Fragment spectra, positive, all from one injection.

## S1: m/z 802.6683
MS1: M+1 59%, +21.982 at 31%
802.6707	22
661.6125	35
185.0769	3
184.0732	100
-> Level 3: PC O-38:1 | C46H92NO7P | [M+H]+. Elutes at 8.9 min. Energy setting: 23.
Peak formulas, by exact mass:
- 184.0732 C5H15NO4P+
- 661.6125 C43H81O4+
- 802.6707 precursor

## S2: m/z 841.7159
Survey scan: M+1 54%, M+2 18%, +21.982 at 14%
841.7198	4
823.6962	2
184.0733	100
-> [M+H]+ of SM 44:2;O2, C49H97N2O6P. Confidence 1.00. Elutes at 8.9 min. Energy setting: 23.
Peak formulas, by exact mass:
- 184.0733 C5H15NO4P+
- 841.7198 precursor

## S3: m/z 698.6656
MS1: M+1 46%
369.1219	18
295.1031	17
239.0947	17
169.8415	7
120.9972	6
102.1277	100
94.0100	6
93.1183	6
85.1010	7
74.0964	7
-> Composition C43H88NO5+; not identified further. Confidence 0.93. Elutes at 8.9 min. Energy setting: 23.
Peak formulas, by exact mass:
- 85.1010 C6H13+

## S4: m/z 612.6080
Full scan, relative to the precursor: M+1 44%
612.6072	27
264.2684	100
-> Composition C42H78NO+; not identified further. Confidence 0.91. Elutes at 9.0 min. Energy setting: 23.
Peak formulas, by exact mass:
- 264.2684 C18H34N+
- 612.6072 precursor

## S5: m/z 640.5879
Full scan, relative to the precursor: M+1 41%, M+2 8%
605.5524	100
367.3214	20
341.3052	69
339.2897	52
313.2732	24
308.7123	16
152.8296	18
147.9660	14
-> Fragments are those of a diacylglycerol. Mass fits DG 36:1, C39H74O5, as [M+NH4]+. Elutes at 9.0 min. Energy setting: 23.
Peak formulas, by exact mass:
- 313.2732 C19H37O3+
- 339.2897 C21H39O3+
- 341.3052 C21H41O3+
- 367.3214 C23H43O3+

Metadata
Species: Homo sapiens
Mass spectrometer: Thermo Orbitrap Exploris 240
Sample metadata: treatment: mock infection; time: 24 hours post infection; material: cultured fibroblast cells; strain: HFF-hTERT fibroblasts; chromatography: Reversed phase; Phenomenex Kinetex C18 (100 x 2.1mm,2.6um)
Project: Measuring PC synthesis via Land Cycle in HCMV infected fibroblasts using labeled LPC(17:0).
